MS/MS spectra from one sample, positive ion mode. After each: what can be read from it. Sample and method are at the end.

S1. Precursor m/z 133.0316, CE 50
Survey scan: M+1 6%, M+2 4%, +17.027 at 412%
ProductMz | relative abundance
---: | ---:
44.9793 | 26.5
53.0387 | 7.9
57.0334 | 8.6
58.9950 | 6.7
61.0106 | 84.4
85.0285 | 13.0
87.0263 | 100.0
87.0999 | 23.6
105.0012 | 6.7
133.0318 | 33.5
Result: Ion formula C5H9O2S+; adduct and structure open. Estimated probability 1.00. Elutes at 18.0 min.
Annotated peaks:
  44.9793 CHS+
  53.0387 C4H5+
  57.0334 C3H5O+
  58.9950 C2H3S+
  61.0106 C2H5S+
  85.0285 C4H5O2+
  87.0263 C4H7S+
  105.0012 C3H5O2S+
  133.0318 C5H9O2S+ (precursor)

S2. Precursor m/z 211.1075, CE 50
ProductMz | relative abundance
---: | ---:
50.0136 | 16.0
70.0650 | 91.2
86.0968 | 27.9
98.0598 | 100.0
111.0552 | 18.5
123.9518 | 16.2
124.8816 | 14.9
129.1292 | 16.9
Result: Ion formula C10H15N2O3+; adduct and structure open. Estimated probability 0.99. Elutes at 18.0 min.
Annotated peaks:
  70.0650 C4H8N+
  86.0968 C5H12N+
  98.0598 C5H8NO+
  111.0552 C5H7N2O+
Candidates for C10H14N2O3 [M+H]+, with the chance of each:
  Cyclic-Pro-hyp, O=C1C2CC(O)CN2C(=O)C2CCCN12, p=0.11
  other, p=0.89

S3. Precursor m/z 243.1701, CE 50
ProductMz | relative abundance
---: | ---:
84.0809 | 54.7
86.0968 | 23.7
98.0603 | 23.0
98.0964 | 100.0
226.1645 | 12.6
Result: Ion formula C12H23N2O3+; adduct and structure open. Estimated probability 1.00. Elutes at 18.0 min.
Annotated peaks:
  84.0809 C5H10N+
  86.0968 C5H12N+
  98.0603 C5H8NO+
  98.0964 C6H12N+

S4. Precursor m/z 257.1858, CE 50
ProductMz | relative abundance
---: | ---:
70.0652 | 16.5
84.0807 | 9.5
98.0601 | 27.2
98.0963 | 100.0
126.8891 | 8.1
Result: Ion formula C13H25N2O3+; adduct and structure open. Estimated probability 0.97. Elutes at 18.0 min.
Annotated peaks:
  70.0652 C4H8N+
  84.0807 C5H10N+
  98.0601 C5H8NO+
  98.0963 C6H12N+

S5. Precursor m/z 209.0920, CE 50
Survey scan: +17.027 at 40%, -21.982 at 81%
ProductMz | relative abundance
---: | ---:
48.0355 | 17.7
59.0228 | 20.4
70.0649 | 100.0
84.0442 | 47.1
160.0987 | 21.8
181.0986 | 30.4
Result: Ion formula C10H13N2O3+; adduct and structure open. Estimated probability 1.00. Elutes at 18.0 min.
Annotated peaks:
  70.0649 C4H8N+
  84.0442 C4H6NO+
Candidates, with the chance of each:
  1,7-diazatricyclo[7.3.0.03,7]dodecane-2,6,8-trione, O=C1C2CCC(=O)N2C(=O)C2CCCN12 as [M+H]+, p=0.21
  Cyclo(Pro-Glu), O=C(O)CCC1NC(=O)C2CCCN2C1=O as [M+H-H2O]+, p=0.10
  PyroGlu-Pro, O=C1CCC(C(=O)N2CCCC2C(=O)O)N1 as [M+H-H2O]+, p=0.06
  other, p=0.63

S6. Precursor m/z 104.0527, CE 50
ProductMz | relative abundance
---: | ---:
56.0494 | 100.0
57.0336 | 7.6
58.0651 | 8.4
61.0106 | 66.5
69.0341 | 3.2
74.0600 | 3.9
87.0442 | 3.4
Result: Likely formula C4H9NS ([M+H]+, ion C4H10NS+). Estimated probability 0.94. Elutes at 18.0 min.
Annotated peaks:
  56.0494 C3H6N+
  58.0651 C3H8N+
  61.0106 C2H5S+
Candidates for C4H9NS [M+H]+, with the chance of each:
  CSCCC=N (in silico), p=0.17
  1-(methylsulfanylmethyl)aziridine, CSCN1CC1, p=0.10
  N-(methylsulfanylmethyl)ethenamine, C=CNCSC, p=0.05
  other, p=0.68

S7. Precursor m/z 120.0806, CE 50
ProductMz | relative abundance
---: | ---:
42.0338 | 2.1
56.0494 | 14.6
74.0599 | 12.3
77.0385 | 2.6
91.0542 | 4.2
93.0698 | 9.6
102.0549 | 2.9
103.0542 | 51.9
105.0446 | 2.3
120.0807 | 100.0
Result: Ion formula C8H10N+; adduct and structure open. Possibly formed in the source. Estimated probability 1.00. Elutes at 18.0 min.
Annotated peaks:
  42.0338 C2H4N+
  56.0494 C3H6N+
  77.0385 C6H5+
  91.0542 C7H7+
  93.0698 C7H9+
  103.0542 C8H7+
  120.0807 C8H10N+ (precursor)

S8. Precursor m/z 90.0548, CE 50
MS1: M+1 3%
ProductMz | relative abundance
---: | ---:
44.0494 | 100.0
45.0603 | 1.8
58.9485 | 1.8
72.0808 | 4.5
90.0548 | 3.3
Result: Ion formula C3H8NO2+; adduct and structure open. Estimated probability 1.00. Elutes at 18.0 min.
Annotated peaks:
  44.0494 C2H6N+
  90.0548 C3H8NO2+ (precursor)
Candidates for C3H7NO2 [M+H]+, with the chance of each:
  Alanine, CC(N)C(=O)O, p=0.05
  Sarcosine, CNCC(=O)O, p=0.05
  beta-Alanine, NCCC(=O)O, p=0.04
  other, p=0.86

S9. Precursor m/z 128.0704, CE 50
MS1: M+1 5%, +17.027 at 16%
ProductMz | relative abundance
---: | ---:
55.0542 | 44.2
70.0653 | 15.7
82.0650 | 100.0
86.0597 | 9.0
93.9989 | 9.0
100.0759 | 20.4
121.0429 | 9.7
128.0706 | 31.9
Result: Ion formula C6H10NO2+; adduct and structure open. Estimated probability 1.00. Elutes at 18.0 min.
Annotated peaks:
  55.0542 C4H7+
  70.0653 C4H8N+
  82.0650 C5H8N+
  86.0597 C4H8NO+
  100.0759 C5H10NO+
  128.0706 C6H10NO2+ (precursor)

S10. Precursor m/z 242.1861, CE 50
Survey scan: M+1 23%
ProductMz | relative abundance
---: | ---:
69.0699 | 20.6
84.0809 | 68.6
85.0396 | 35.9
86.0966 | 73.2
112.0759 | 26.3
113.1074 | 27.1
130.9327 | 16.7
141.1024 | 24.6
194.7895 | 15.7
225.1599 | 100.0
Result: Ion formula C12H24N3O2+; adduct and structure open. Estimated probability 0.98. Elutes at 18.0 min.
Annotated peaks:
  69.0699 C5H9+
  84.0809 C5H10N+
  85.0396 C3H5N2O+
  86.0966 C5H12N+
  112.0759 C6H10NO+
  113.1074 C6H13N2+
  141.1024 C7H13N2O+
  225.1599 C12H21N2O2+

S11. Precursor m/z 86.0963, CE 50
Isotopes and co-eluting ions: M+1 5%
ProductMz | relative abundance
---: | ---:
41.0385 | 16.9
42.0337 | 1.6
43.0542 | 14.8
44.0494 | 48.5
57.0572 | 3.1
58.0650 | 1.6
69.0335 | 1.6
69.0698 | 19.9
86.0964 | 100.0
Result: Ion formula C5H12N+; adduct and structure open. Estimated probability 1.00. Elutes at 18.0 min.
Annotated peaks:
  41.0385 C3H5+
  43.0542 C3H7+
  44.0494 C2H6N+
  69.0698 C5H9+
  86.0964 C5H12N+ (precursor)

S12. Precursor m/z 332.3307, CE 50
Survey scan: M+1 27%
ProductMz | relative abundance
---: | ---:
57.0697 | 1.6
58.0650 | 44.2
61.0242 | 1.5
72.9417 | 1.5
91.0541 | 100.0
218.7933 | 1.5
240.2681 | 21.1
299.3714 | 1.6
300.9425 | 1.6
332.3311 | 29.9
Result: Ion formula C23H42N+; adduct and structure open. Class: Benzene and substituted derivatives. Estimated probability 1.00. Elutes at 18.0 min.
Annotated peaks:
  58.0650 C3H8N+
  91.0541 C7H7+
  240.2681 C16H34N+
  332.3311 C23H42N+ (precursor)

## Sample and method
Organism or sample type: Escherichia coli
Instrument: Thermo Orbitrap Exploris 240
Strain: clinical isolate
Time: 4 h
Dose: 4x MIC
Material: culture supernatant
Data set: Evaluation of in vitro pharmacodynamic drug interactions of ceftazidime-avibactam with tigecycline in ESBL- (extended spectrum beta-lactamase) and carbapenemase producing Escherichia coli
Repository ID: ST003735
